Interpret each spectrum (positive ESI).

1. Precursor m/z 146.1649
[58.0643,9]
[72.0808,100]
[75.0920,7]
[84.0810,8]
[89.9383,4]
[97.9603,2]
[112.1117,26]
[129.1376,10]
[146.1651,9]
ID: Level 2: spermidine | C7H19N3 | [M+H]+ | NCCCCNCCCN. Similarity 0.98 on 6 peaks. RT 1.3 min.
Peak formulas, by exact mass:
146.1651 C7H20N3+ precursor
129.1376 C7H17N2+ (NH3 lost)
75.0920 C3H11N2+ (C4H9N lost)
72.0808 C4H10N+ (C3H10N2 lost)
58.0643 C3H8N+ (C4H12N2 lost)

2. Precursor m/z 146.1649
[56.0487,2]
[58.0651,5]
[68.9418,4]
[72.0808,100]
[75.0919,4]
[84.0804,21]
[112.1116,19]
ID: Putatively spermidine (C7H19N3, [M+H]+): NCCCCNCCCN. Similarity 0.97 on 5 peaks. RT 1.3 min.
Peak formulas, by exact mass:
75.0919 C3H11N2+ (C4H9N lost)
72.0808 C4H10N+ (C3H10N2 lost)
58.0651 C3H8N+ (C4H12N2 lost)

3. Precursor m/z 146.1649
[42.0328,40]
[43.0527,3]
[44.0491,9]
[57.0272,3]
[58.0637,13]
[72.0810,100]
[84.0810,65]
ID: Neutral formula C7H19N3 ([M+H]+); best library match spermidine, SMILES C(N)CCNCCCCN. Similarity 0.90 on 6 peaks. RT 1.3 min.
Peak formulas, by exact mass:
72.0810 C4H10N+ (C3H10N2 lost)
44.0491 C2H6N+
42.0328 C2H4N+

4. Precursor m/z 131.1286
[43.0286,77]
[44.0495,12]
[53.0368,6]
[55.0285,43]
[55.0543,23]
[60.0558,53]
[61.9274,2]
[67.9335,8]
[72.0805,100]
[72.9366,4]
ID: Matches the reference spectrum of Agmatine. Formula C5H14N4, ion [M+H]+, structure C(N)CCCNC(=N)N. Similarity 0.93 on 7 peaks. RT 1.4 min.
Peak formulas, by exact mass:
72.0805 C4H10N+ (CH5N3 lost)
55.0285 C2H3N2+ (C3H12N2 lost)
44.0495 C2H6N+ (C3H9N3 lost)

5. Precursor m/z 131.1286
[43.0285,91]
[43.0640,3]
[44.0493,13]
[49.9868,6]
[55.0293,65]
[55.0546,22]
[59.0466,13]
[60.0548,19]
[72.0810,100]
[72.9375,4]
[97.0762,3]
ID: [M+H]+, C5H14N4, N=C(N)NCCCCN, Agmatine [level 2]. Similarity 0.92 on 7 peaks. RT 1.4 min.
Peak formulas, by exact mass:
72.0810 C4H10N+ (CH5N3 lost)
55.0293 C2H3N2+ (C3H12N2 lost)
44.0493 C2H6N+ (C3H9N3 lost)

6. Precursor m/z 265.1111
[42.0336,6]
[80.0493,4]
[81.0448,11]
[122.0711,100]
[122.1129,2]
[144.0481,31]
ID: Composition C12H17N4OS+; not identified further. RT 1.4 min.
Peak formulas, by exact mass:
144.0481 C6H10NOS+
122.0711 C6H8N3+
81.0448 C4H5N2+
80.0493 C5H6N+
42.0336 C2H4N+

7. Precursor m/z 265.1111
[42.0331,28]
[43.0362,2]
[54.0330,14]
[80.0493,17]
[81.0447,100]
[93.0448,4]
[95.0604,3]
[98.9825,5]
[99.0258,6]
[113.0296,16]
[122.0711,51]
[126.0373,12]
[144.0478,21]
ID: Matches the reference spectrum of Thiamine. Formula C12H17N4OS, ion [M]+, structure C(c1cnc(C)[nH]c1=N)[n+]1csc(CCO)c1C. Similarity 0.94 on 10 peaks. RT 1.4 min.
Peak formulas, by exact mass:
144.0478 C6H10NOS+
126.0373 C6H8NS+
122.0711 C6H8N3+
99.0258 C5H7S+
95.0604 C5H7N2+
93.0448 C5H5N2+
81.0447 C4H5N2+
80.0493 C5H6N+
54.0330 C3H4N+
42.0331 C2H4N+

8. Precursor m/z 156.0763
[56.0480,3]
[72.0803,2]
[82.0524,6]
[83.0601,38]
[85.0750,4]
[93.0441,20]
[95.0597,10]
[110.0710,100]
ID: Putatively histidine (C6H9N3O2, [M+H]+): NC(Cc1c[nH]cn1)C(=O)O. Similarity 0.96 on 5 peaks. RT 1.4 min.
Peak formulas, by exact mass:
110.0710 C5H8N3+ histidine immonium
95.0597 C5H7N2+ (CH3NO2 lost)
93.0441 C5H5N2+ (CH5NO2 lost)
83.0601 C4H7N2+ (C2H3NO2 lost)

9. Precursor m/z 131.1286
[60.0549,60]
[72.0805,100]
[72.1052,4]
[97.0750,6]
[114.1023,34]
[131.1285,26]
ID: Composition C5H15N4+; not identified further. RT 1.4 min.
Peak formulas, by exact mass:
131.1285 C5H15N4+ precursor
114.1023 C5H12N3+ (NH3 lost)
72.0805 C4H10N+ (CH5N3 lost)

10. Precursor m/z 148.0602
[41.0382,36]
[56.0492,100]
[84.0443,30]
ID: Composition C5H10NO4+; not identified further. RT 1.5 min.
Peak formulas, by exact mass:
84.0443 C4H6NO+ (CH2O2 + H2O lost)
56.0492 C3H6N+ (C2H4O4 lost)
41.0382 C3H5+

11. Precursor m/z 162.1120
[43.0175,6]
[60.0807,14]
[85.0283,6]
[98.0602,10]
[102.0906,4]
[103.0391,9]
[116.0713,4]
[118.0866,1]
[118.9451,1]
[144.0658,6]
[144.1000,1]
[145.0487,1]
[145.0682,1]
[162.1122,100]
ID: Composition C7H16NO3+; not identified further. RT 1.5 min.
Peak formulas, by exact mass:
162.1122 C7H16NO3+ precursor
118.0866 C5H12NO2+ (C2H4O lost)
116.0713 C5H10NO2+ (C2H6O lost)
103.0391 C4H7O3+ (C3H9N lost)
102.0906 C5H12NO+ (C2H4O2 lost)
98.0602 C5H8NO+ (C2H8O2 lost)
85.0283 C4H5O2+ (C3H11NO lost)
60.0807 C3H10N+
43.0175 C2H3O+

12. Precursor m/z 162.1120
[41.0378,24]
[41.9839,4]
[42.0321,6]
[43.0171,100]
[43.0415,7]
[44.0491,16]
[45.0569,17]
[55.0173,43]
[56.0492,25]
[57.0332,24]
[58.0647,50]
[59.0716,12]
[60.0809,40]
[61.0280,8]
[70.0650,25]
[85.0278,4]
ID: Composition C7H16NO3+; not identified further. RT 1.5 min.
Peak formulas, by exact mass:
85.0278 C4H5O2+ (C3H11NO lost)
70.0650 C4H8N+ (C3H8O3 lost)
61.0280 C2H5O2+
60.0809 C3H10N+
58.0647 C3H8N+
57.0332 C3H5O+
56.0492 C3H6N+
55.0173 C3H3O+
44.0491 C2H6N+
43.0171 C2H3O+
41.0378 C3H5+

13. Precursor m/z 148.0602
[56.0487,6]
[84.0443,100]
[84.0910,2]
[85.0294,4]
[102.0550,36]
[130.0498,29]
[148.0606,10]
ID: [M+H]+, C5H9NO4, NC(CCC(=O)O)C(=O)O, glutamic acid [level 2]. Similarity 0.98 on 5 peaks. RT 1.6 min.
Peak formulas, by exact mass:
148.0606 C5H10NO4+ precursor
130.0498 C5H8NO3+ (H2O lost)
102.0550 C4H8NO2+ (CH2O2 lost)
84.0443 C4H6NO+ (CH2O2 + H2O lost)
56.0487 C3H6N+ (C2H4O4 lost)

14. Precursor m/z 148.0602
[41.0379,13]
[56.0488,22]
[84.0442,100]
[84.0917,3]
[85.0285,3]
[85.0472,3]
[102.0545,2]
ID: [M+H]+, C5H9NO4, NC(CCC(=O)O)C(=O)O, glutamic acid [level 2]. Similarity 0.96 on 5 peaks. RT 1.6 min.
Peak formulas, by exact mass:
102.0545 C4H8NO2+ (CH2O2 lost)
85.0285 C4H5O2+ (CH5NO2 lost)
84.0442 C4H6NO+ (CH2O2 + H2O lost)
56.0488 C3H6N+ (C2H4O4 lost)
41.0379 C3H5+

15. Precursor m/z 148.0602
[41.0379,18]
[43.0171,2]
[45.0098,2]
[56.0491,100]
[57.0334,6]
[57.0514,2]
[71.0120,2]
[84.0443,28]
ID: Composition C5H10NO4+; not identified further. RT 1.6 min.
Peak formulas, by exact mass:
84.0443 C4H6NO+ (CH2O2 + H2O lost)
57.0334 C3H5O+ (C2H5NO3 lost)
56.0491 C3H6N+ (C2H4O4 lost)
41.0379 C3H5+

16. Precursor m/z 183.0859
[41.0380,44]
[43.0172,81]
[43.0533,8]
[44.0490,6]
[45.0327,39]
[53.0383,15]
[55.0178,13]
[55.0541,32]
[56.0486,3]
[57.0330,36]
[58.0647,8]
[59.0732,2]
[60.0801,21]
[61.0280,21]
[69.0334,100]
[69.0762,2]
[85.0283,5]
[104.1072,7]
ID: Tentative: Mannitol (C6H14O6, [M+H]+), C(O)(CO)C(O)C(O)C(O)CO, or a close isomer. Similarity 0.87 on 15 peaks. RT 1.6 min.
Peak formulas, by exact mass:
85.0283 C4H5O2+ (C2H10O4 lost)
69.0334 C4H5O+
61.0280 C2H5O2+
57.0330 C3H5O+
55.0541 C4H7+
55.0178 C3H3O+
53.0383 C4H5+
45.0327 C2H5O+
43.0533 C3H7+
43.0172 C2H3O+
41.0380 C3H5+

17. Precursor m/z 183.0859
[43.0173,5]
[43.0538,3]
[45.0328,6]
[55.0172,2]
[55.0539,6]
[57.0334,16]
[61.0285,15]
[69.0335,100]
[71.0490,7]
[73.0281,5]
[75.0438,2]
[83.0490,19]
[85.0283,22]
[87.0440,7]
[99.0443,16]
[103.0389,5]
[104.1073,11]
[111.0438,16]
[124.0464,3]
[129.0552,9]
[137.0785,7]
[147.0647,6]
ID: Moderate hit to Mannitol, OCC(O)C(O)C(O)C(O)CO; C6H14O6 as [M+H]+. The formula is firmer than the structure. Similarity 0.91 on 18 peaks. RT 1.6 min.
Peak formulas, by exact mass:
147.0647 C6H11O4+ (2 H2O lost)
129.0552 C6H9O3+ (3 H2O lost)
111.0438 C6H7O2+ (H8O4 lost)
103.0389 C4H7O3+ (C2H8O3 lost)
99.0443 C5H7O2+ (CH8O4 lost)
87.0440 C4H7O2+ (C2H8O4 lost)
85.0283 C4H5O2+ (C2H10O4 lost)
83.0490 C5H7O+
75.0438 C3H7O2+
73.0281 C3H5O2+
71.0490 C4H7O+
69.0335 C4H5O+
61.0285 C2H5O2+
57.0334 C3H5O+
55.0539 C4H7+
55.0172 C3H3O+

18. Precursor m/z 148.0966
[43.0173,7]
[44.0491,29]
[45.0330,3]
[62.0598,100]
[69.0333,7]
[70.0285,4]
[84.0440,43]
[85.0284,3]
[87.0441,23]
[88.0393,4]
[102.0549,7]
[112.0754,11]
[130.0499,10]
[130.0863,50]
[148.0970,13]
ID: Composition C6H14NO3+; not identified further. RT 1.6 min.
Peak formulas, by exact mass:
148.0970 C6H14NO3+ precursor
130.0863 C6H12NO2+ (H2O lost)
112.0754 C6H10NO+ (2 H2O lost)
102.0549 C4H8NO2+ (C2H6O lost)
87.0441 C4H7O2+ (C2H7NO lost)
84.0440 C4H6NO+ (C2H8O2 lost)
70.0285 C3H4NO+ (C3H10O2 lost)
69.0333 C4H5O+ (C2H9NO2 lost)
62.0598 C2H8NO+ (C4H6O2 lost)
44.0491 C2H6N+
43.0173 C2H3O+

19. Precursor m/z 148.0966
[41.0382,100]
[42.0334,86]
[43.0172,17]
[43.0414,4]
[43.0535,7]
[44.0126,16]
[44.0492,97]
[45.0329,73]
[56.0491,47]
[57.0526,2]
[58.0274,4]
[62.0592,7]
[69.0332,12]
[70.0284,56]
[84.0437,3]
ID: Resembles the [M+H]+ spectrum of 4-(2-Hydroxyethyl)morpholine (OCCN1CCOCC1, m/z 132.1019); the precursor differs by +O. Ion C6H14NO3+, neutral C6H13NO3. Treat the relationship as a lead only. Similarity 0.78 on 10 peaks. RT 1.6 min.
Peak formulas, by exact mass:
84.0437 C4H6NO+ (C2H8O2 lost)
70.0284 C3H4NO+ (C3H10O2 lost)
56.0491 C3H6N+ (C3H8O3 lost)
45.0329 C2H5O+
44.0492 C2H6N+
43.0535 C3H7+
43.0172 C2H3O+
42.0334 C2H4N+
41.0382 C3H5+

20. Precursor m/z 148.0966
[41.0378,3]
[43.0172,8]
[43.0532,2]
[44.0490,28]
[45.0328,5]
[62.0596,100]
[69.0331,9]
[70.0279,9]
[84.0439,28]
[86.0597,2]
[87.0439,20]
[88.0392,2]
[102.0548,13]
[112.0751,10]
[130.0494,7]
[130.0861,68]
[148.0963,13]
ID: Composition C6H14NO3+; not identified further. RT 1.6 min.
Peak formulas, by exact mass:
148.0963 C6H14NO3+ precursor
130.0861 C6H12NO2+ (H2O lost)
112.0751 C6H10NO+ (2 H2O lost)
102.0548 C4H8NO2+ (C2H6O lost)
87.0439 C4H7O2+ (C2H7NO lost)
84.0439 C4H6NO+ (C2H8O2 lost)
70.0279 C3H4NO+ (C3H10O2 lost)
69.0331 C4H5O+ (C2H9NO2 lost)
62.0596 C2H8NO+ (C4H6O2 lost)
45.0328 C2H5O+
44.0490 C2H6N+
43.0172 C2H3O+

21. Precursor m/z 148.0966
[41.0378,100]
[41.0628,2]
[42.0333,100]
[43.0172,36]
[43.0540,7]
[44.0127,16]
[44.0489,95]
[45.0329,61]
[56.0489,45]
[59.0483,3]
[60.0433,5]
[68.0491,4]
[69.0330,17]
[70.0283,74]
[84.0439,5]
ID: Composition C6H14NO3+; not identified further. RT 1.6 min.
Peak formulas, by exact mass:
84.0439 C4H6NO+ (C2H8O2 lost)
70.0283 C3H4NO+ (C3H10O2 lost)
69.0330 C4H5O+ (C2H9NO2 lost)
60.0433 C2H6NO+ (C4H8O2 lost)
56.0489 C3H6N+ (C3H8O3 lost)
45.0329 C2H5O+
44.0489 C2H6N+
44.0127 CH2NO+
43.0540 C3H7+
43.0172 C2H3O+
42.0333 C2H4N+
41.0378 C3H5+

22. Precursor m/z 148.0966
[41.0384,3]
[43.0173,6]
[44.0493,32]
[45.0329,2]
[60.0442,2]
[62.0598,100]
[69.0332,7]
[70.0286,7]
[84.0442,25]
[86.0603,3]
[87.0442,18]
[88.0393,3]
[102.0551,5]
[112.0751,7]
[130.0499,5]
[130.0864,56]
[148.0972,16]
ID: Composition C6H14NO3+; not identified further. RT 1.7 min.
Peak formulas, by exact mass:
148.0972 C6H14NO3+ precursor
130.0864 C6H12NO2+ (H2O lost)
112.0751 C6H10NO+ (2 H2O lost)
102.0551 C4H8NO2+ (C2H6O lost)
87.0442 C4H7O2+ (C2H7NO lost)
84.0442 C4H6NO+ (C2H8O2 lost)
70.0286 C3H4NO+ (C3H10O2 lost)
69.0332 C4H5O+ (C2H9NO2 lost)
62.0598 C2H8NO+ (C4H6O2 lost)
44.0493 C2H6N+
43.0173 C2H3O+

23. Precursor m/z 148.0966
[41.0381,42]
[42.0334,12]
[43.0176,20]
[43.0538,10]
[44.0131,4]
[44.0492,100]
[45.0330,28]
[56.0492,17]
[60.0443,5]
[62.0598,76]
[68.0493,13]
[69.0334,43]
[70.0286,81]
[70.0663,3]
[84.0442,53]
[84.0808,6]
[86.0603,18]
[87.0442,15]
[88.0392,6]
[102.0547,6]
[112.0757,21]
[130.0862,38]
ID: Composition C6H14NO3+; not identified further. RT 1.7 min.
Peak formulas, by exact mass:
130.0862 C6H12NO2+ (H2O lost)
112.0757 C6H10NO+ (2 H2O lost)
102.0547 C4H8NO2+ (C2H6O lost)
88.0392 C3H6NO2+ (C3H8O lost)
87.0442 C4H7O2+ (C2H7NO lost)
86.0603 C4H8NO+ (C2H6O2 lost)
84.0808 C5H10N+ (CH2O2 + H2O lost)
84.0442 C4H6NO+ (C2H8O2 lost)
70.0286 C3H4NO+ (C3H10O2 lost)
69.0334 C4H5O+ (C2H9NO2 lost)
68.0493 C4H6N+ (C2H8O3 lost)
62.0598 C2H8NO+ (C4H6O2 lost)
60.0443 C2H6NO+ (C4H8O2 lost)
56.0492 C3H6N+ (C3H8O3 lost)
45.0330 C2H5O+
44.0492 C2H6N+
43.0538 C3H7+
43.0176 C2H3O+
42.0334 C2H4N+
41.0381 C3H5+

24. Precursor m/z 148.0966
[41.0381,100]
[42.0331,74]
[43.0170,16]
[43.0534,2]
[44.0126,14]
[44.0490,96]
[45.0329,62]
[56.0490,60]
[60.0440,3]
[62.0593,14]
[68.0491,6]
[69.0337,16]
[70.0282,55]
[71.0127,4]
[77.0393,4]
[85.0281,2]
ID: Composition C6H14NO3+; not identified further. RT 1.7 min.
Peak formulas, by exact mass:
71.0127 C3H3O2+ (C3H11NO lost)
70.0282 C3H4NO+ (C3H10O2 lost)
69.0337 C4H5O+ (C2H9NO2 lost)
68.0491 C4H6N+ (C2H8O3 lost)
62.0593 C2H8NO+ (C4H6O2 lost)
56.0490 C3H6N+ (C3H8O3 lost)
45.0329 C2H5O+
44.0490 C2H6N+
44.0126 CH2NO+
43.0170 C2H3O+
42.0331 C2H4N+
41.0381 C3H5+

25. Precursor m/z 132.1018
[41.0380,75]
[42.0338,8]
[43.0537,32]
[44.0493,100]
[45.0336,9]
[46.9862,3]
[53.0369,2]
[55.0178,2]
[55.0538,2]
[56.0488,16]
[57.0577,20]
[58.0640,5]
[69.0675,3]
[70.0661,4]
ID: Ion C6H14NO2+, likely [M+H]+ of C6H13NO2; structure open. Class: Carboxylic acids and derivatives. RT 1.7 min.
Chance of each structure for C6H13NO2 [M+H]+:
Leucine, CC(C)CC(N)C(=O)O, p=40%
Isoleucine, CCC(C)C(N)C(=O)O, p=20%
none of these, p=40%
Peak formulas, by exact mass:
56.0488 C3H6N+ (C3H8O2 lost)
45.0336 C2H5O+ (C4H9NO lost)
44.0493 C2H6N+ (C4H8O2 lost)
43.0537 C3H7+ (C3H7NO2 lost)
42.0338 C2H4N+ (C4H10O2 lost)
41.0380 C3H5+ (C3H9NO2 lost)

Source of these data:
Organism or sample type: Aspergillus section Flavi
Mass spectrometer: Agilent Quadrupole Time-of-Flight LC/MS
Medium: Czapek yeast agar (CYA)
Time: 7 days
Extract: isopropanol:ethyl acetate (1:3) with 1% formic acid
Material: agar culture plugs
Project: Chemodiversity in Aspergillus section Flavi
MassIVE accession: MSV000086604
